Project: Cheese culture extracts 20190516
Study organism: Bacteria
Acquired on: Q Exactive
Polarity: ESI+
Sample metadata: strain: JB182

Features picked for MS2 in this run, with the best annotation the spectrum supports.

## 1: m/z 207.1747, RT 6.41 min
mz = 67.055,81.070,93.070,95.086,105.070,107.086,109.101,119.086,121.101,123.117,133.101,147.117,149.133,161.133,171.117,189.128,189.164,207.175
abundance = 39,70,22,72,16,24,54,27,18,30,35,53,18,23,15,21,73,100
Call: Assigned ions: 189.164 C14H21+, 95.086 C7H11+. The ion is C14H23O+. Confidence 1.00.

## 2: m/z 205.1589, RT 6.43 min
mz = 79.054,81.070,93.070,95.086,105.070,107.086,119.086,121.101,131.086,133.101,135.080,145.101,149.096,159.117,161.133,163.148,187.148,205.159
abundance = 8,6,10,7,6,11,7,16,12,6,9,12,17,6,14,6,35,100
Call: Peaks explained: 187.148 C14H19+, 161.133 C12H17+, 149.096 C10H13O+, 121.101 C9H13+. The ion is C14H21O+. Confidence 1.00.

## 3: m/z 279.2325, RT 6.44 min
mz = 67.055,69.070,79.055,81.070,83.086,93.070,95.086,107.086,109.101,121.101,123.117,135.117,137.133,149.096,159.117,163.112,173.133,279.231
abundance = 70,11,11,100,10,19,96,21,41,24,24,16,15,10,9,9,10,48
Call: Main product ions: 109.101 C8H13+, 95.086 C7H11+, 81.070 C6H9+, 67.055 C5H7+. The ion is C18H31O2+. Class: Fatty Acyls. Confidence 1.00.

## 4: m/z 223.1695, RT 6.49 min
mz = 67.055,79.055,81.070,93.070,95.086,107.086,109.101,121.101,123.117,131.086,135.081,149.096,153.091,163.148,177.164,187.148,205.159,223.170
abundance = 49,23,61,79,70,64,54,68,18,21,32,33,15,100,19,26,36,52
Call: Assigned ions: 163.148 C12H19+, 93.070 C7H9+. The ion is C14H23O2+. Confidence 1.00.

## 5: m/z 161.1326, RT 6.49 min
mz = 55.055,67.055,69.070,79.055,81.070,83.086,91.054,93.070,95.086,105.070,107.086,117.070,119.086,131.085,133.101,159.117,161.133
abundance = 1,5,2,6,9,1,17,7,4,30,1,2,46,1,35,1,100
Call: Fragments: 133.101 C10H13+, 119.086 C9H11+, 105.070 C8H9+. The ion is C12H17+. Confidence 0.99.

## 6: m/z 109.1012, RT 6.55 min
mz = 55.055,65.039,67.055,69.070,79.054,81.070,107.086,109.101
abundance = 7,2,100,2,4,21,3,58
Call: Peaks explained: 81.070 C6H9+, 67.055 C5H7+, 55.055 C4H7+. The ion is C8H13+. Confidence 1.00.

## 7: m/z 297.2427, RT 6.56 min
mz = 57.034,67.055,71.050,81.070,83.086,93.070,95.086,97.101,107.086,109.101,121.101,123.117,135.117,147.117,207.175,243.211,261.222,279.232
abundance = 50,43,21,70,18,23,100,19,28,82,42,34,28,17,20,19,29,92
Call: Fragment formulas: 279.232 C18H31O2+, 95.086 C7H11+. The ion is C18H33O3+. Confidence 1.00.

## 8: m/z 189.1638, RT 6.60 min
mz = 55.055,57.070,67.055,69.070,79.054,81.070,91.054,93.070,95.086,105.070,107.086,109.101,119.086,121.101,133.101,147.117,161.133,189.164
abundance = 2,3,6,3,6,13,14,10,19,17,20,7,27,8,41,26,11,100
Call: Peaks explained: 147.117 C11H15+, 133.101 C10H13+, 119.086 C9H11+, 107.086 C8H11+, 105.070 C8H9+, 95.086 C7H11+. The ion is C14H21+. Confidence 1.00.

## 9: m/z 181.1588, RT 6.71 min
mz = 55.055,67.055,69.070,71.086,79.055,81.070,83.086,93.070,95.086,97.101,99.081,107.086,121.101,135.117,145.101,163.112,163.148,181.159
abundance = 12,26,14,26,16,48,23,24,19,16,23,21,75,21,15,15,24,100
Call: Main product ions: 163.148 C12H19+, 121.101 C9H13+, 93.070 C7H9+, 81.070 C6H9+, 71.086 C5H11+, 67.055 C5H7+. The ion is C12H21O+. Confidence 1.00.

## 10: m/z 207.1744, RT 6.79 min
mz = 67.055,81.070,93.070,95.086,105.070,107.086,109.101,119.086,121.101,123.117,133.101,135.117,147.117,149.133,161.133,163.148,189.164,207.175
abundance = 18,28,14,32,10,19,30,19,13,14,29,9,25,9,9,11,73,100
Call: Fragment formulas: 189.164 C14H21+, 147.117 C11H15+, 133.101 C10H13+, 109.101 C8H13+, 95.086 C7H11+, 81.070 C6H9+. The ion is C14H23O+. Confidence 1.00.

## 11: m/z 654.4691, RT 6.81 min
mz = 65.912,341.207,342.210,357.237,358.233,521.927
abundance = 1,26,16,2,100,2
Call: Not annotated.

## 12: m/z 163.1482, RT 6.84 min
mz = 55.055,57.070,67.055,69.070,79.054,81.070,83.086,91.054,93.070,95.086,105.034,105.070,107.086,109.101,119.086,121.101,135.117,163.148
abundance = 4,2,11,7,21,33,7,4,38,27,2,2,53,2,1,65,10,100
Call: Main product ions: 121.101 C9H13+, 107.086 C8H11+. The ion is C12H19+. Confidence 0.99.

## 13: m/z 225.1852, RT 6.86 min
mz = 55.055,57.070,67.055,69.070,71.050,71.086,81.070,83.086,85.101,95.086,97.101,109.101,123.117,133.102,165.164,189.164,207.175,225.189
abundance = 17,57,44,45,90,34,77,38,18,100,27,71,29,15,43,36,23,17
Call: Fragment formulas: 95.086 C7H11+, 71.050 C4H7O+. The ion is C14H25O2+. Confidence 1.00.

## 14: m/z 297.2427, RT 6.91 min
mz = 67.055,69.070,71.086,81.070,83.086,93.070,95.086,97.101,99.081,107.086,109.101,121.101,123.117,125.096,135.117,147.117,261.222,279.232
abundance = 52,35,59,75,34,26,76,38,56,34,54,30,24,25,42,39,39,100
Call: Assigned ions: 279.232 C18H31O2+, 95.086 C7H11+. The ion is C18H33O3+. Confidence 1.00.

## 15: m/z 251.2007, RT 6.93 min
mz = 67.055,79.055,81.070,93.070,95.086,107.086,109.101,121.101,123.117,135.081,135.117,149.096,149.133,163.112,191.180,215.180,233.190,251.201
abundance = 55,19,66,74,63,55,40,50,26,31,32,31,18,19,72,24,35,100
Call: Fragment formulas: 191.180 C14H23+, 107.086 C8H11+, 95.086 C7H11+, 93.070 C7H9+, 81.070 C6H9+, 67.055 C5H7+. Likely formula C16H26O2 ([M+H]+, ion C16H27O2+). Class: Fatty Acyls. Confidence 0.70.

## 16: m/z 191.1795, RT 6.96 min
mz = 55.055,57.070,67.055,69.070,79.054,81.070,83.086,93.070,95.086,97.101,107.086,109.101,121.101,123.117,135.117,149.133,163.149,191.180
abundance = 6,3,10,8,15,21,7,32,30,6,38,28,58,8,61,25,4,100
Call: Assigned ions: 135.117 C10H15+, 121.101 C9H13+, 107.086 C8H11+, 93.070 C7H9+. The ion is C14H23+. Confidence 1.00.

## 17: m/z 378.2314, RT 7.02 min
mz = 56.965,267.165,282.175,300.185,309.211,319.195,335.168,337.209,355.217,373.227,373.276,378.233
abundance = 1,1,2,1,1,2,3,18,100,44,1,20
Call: Unknown.

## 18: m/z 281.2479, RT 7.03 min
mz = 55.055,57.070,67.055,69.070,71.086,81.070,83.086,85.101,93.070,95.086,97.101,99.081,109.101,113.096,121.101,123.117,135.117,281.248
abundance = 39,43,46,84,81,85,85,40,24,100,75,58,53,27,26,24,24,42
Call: Main product ions: 95.086 C7H11+, 81.070 C6H9+. The ion is C18H33O2+. Class: Fatty Acyls. Confidence 1.00.

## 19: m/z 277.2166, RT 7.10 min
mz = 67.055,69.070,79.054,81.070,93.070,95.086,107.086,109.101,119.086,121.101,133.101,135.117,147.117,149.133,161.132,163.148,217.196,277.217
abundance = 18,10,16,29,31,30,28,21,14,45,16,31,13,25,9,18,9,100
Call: Assigned ions: 135.117 C10H15+, 121.101 C9H13+. The ion is C18H29O2+. Confidence 1.00.

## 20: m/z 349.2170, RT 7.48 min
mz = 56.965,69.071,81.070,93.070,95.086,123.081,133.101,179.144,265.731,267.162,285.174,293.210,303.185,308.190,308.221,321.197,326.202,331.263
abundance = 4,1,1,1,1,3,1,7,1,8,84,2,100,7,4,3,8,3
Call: Unassigned.

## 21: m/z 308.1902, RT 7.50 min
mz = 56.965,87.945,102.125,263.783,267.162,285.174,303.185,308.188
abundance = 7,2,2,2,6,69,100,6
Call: Not annotated.

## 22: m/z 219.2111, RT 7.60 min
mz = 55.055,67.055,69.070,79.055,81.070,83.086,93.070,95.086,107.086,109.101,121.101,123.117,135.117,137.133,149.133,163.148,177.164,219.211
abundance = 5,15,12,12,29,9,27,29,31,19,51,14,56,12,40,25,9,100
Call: Assigned ions: 135.117 C10H15+, 121.101 C9H13+. The ion is C16H27+. Confidence 1.00.

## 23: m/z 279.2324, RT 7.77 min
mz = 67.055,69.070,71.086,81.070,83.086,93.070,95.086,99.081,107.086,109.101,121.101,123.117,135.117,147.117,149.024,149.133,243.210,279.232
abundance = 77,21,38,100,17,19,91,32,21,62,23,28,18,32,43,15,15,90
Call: Peaks explained: 95.086 C7H11+, 81.070 C6H9+, 67.055 C5H7+. The ion is C18H31O2+. Class: Fatty Acyls. Confidence 1.00.

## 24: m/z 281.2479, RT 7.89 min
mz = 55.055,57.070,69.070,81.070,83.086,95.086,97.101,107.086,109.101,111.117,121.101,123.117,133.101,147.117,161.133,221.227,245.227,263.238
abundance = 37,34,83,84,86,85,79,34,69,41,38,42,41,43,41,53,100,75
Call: Assigned ions: 245.227 C18H29+, 95.086 C7H11+, 83.086 C6H11+. The ion is C18H33O2+. Class: Fatty Acyls. Confidence 1.00.

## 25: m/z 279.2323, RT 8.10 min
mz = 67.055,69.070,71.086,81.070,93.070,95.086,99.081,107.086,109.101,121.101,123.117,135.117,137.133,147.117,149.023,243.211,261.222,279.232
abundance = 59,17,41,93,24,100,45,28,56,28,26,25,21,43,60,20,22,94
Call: Fragments: 95.086 C7H11+, 81.070 C6H9+, 67.055 C5H7+. The ion is C18H31O2+. Class: Fatty Acyls. Confidence 1.00.

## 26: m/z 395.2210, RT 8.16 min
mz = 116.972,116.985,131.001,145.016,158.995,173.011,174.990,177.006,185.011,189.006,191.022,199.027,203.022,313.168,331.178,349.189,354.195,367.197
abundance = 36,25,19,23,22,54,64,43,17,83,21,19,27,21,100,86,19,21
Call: Unassigned.

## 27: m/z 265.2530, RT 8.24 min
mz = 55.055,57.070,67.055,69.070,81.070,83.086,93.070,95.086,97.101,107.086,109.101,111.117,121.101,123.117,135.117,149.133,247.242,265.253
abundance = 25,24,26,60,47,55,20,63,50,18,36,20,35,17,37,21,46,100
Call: Main product ions: 95.086 C7H11+, 69.070 C5H9+. The ion is C18H33O+. Class: Fatty Acyls. Confidence 1.00.

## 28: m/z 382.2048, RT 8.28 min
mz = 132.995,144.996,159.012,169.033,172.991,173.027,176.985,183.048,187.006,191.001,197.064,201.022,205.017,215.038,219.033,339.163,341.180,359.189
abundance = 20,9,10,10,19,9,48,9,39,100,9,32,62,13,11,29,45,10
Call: Not annotated.

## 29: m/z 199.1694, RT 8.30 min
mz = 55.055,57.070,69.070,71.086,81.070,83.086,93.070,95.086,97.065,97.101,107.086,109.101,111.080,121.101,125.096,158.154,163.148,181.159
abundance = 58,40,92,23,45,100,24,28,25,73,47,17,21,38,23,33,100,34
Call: Main product ions: 163.148 C12H19+, 107.086 C8H11+, 97.101 C7H13+, 83.086 C6H11+, 69.070 C5H9+, 55.055 C4H7+. The ion is C12H23O2+. Confidence 1.00.
Candidates, with the chance of each: 5-Dodecanolide, CCCCCCCC1CCCC(=O)O1 as [M+H]+ (0.30); 3-hydroxylauric acid, CCCCCCCCCC(O)CC(=O)O as [M+H-H2O]+ (0.03); none of these (0.67)
